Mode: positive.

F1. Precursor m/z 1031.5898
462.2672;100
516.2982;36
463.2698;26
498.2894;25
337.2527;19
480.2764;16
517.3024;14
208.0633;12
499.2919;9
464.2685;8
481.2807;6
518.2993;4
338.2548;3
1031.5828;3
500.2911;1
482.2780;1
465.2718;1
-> The ion is C52H91N2O14S2+. Likely class: Steroids and steroid derivatives. Elutes at 4.3 min.
Structure candidates for C26H45NO7S [2M+H]+, most likely first: Taurocholic acid, CC(CCC(=O)NCCS(=O)(=O)O)C1CCC2C3C(O)CC4CC(O)CCC4(C)C3CC(O)C12C (0.30); CC1CC(O)CC2CC(O)C3C(CC(O)C4(C)C(C(C)CCC(=O)NCCS(=O)(=O)O)CCC34)C12 (0.03); other (0.67)
Peak formulas, by exact mass: 1031.5828 precursor; 464.2685 C22H42NO7S+; 462.2672 C26H40NO4S+; 208.0633 C7H14NO4S+

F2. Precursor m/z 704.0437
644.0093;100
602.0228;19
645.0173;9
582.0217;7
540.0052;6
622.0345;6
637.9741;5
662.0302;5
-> Best formula C19H21ClF3N3O20 as [M+H]+; not identified further. Elutes at 0.6 min.
Peak formulas, by exact mass: 662.0302 C17H20ClF3N3O19+ (C2H2O lost); 644.0093 C18H18ClF3NO19+ (CH4N2O lost); 637.9741 C17H12ClF3N3O18+ (C2H10O2 lost); 622.0345 C18H19ClF2N3O17+ (CH3FO3 lost)

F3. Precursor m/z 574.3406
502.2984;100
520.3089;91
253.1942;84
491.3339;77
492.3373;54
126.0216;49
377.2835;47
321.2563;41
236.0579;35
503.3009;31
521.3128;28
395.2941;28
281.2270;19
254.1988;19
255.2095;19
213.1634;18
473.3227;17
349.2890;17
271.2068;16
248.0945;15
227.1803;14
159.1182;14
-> Level 2: C29H51NO8S | [M+H]+ | CC(CCC(O)C(C)C(=O)NCCS(=O)(=O)O)C1CCC2C3C(O)CC4CC(O)CCC4(C)C3CC(O)C12C. Elutes at 4.3 min.
Peak formulas, by exact mass: 520.3089 C29H46NO5S+ (3 H2O lost); 502.2984 C29H44NO4S+ (H8O4 lost); 395.2941 C27H39O2+ (C2H13NO6S lost); 377.2835 C27H37O+ (C2H15NO7S lost); 349.2890 C26H37+; 281.2270 C21H29+; 255.2095 C19H27+; 253.1942 C19H25+; 248.0945 C10H18NO4S+; 236.0579 C8H14NO5S+; 227.1803 C17H23+; 213.1634 C16H21+; 126.0216 C2H8NO3S+

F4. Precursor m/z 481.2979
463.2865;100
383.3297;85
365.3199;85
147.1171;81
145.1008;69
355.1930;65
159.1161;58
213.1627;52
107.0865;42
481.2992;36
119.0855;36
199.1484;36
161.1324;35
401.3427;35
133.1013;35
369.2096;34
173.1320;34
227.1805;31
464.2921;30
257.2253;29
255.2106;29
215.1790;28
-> The ion is C27H45O5S+. Likely class: Steroids and steroid derivatives. Elutes at 5.2 min.
Peak formulas, by exact mass: 481.2992 precursor; 463.2865 C27H43O4S+ (H2O lost); 401.3427 C27H45O2+ (SO3 lost); 383.3297 C27H43O+ (H2O4S lost); 369.2096 C20H33O4S+ (C7H12O lost); 355.1930 C19H31O4S+ (C8H14O lost); 257.2253 C19H29+; 255.2106 C19H27+; 215.1790 C16H23+; 213.1627 C16H21+; 199.1484 C15H19+; 173.1320 C13H17+; 161.1324 C12H17+; 159.1161 C12H15+; 147.1171 C11H15+; 145.1008 C11H13+; 133.1013 C10H13+; 119.0855 C9H11+

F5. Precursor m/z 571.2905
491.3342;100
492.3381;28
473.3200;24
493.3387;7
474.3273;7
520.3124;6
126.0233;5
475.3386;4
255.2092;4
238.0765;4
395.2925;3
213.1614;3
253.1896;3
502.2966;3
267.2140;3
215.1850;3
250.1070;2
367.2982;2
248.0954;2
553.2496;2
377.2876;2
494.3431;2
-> Likely formula C27H48O9S ([M+Na]+, ion C27H48NaO9S+). Likely class: Steroids and steroid derivatives. Elutes at 4.4 min.
Structure candidates for C27H48O9S [M+Na]+, most likely first: 5beta-scymnol sulfate, CC(CCC(O)C(CO)COS(=O)(=O)O)C1CCC2C3C(O)CC4CC(O)CCC4(C)C3CC(O)C12C (0.30); other (0.70)
Peak formulas, by exact mass: 491.3342 C27H48NaO6+ (SO3 lost); 475.3386 C27H48NaO5+ (O4S lost)

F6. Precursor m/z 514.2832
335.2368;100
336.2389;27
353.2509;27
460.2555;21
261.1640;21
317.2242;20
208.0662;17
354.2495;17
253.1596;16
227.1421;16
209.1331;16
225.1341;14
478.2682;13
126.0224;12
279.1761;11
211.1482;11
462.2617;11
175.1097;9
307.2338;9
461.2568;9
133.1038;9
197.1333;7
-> Likely formula C26H43NO7S ([M+H]+, ion C26H44NO7S+). Likely class: Steroids and steroid derivatives. Elutes at 4.0 min.
Structure candidates for C26H43NO7S [M+H]+, most likely first: 7-oxo-taurodeoxycholate, CC(CCC(=O)NCCS(=O)(=O)O)C1CCC2C3C(=O)CC4CC(O)CCC4(C)C3CC(O)C12C (0.49); CC(CCC(=O)NCCS(=O)(=O)O)C1CCC23C4C(CC(O)C12C)C1(C)CCC(O)CC1CC43O (0.03); other (0.48)
Peak formulas, by exact mass: 354.2495 C16H36NO7+ (C10H8S lost); 353.2509 C21H37O2S+ (C5H7NO5 lost); 335.2368 C24H31O+ (C2H13NO6S lost); 261.1640 C20H21+; 253.1596 C18H21O+; 227.1421 C16H19O+; 225.1341 C9H21O6+; 211.1482 C16H19+; 209.1331 C16H17+; 197.1333 C15H17+; 133.1038 C7H17S+; 126.0224 C2H8NO3S+

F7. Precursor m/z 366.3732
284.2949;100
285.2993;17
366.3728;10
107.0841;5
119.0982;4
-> The ion is C24H48NO+. Elutes at 8.6 min.
Structure candidates for C24H47NO [M+H]+, most likely first: N-cyclohexyloctadecanamide, CCCCCCCCCCCCCCCCCC(=O)NC1CCCCC1 (0.13); N-(3-ethylcyclobutyl)octadecanamide, CCCCCCCCCCCCCCCCCC(=O)NC1CC(CC)C1 (0.04); N-cyclohexyl-7-ethyl-2-pentylundecanamide, CCCCCC(CCCCC(CC)CCCC)C(=O)NC1CCCCC1 (0.03); other (0.80)
Peak formulas, by exact mass: 366.3728 precursor; 284.2949 C18H38NO+ (C6H10 lost)

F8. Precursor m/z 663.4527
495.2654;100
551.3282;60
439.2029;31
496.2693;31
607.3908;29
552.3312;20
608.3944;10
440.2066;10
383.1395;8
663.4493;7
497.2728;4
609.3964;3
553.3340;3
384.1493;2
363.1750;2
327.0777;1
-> [M+H]+, C42H63O4P, CC(C)(C)c1ccc(OP(=O)(Oc2ccc(C(C)(C)C)cc2C(C)(C)C)Oc2ccc(C(C)(C)C)cc2C(C)(C)C)c(C(C)(C)C)c1, Tris(2,4-di-tert-butylphenyl)phosphate [level 2]. Compound class: Organic phosphoric acids and derivatives. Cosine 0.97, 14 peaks. Elutes at 9.8 min.
Peak formulas, by exact mass: 663.4493 precursor; 607.3908 C38H56O4P+ (C4H8 lost); 551.3282 C34H48O4P+ (C8H16 lost); 495.2654 C30H40O4P+ (C12H24 lost); 439.2029 C26H32O4P+; 383.1395 C22H24O4P+; 327.0777 C18H16O4P+

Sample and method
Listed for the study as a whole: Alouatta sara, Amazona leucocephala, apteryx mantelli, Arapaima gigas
MS platform: maXis
This injection: method: Kinetex Polar C18, qTOF maXis, positive mode; extract: methanol, 6x diluted
Title: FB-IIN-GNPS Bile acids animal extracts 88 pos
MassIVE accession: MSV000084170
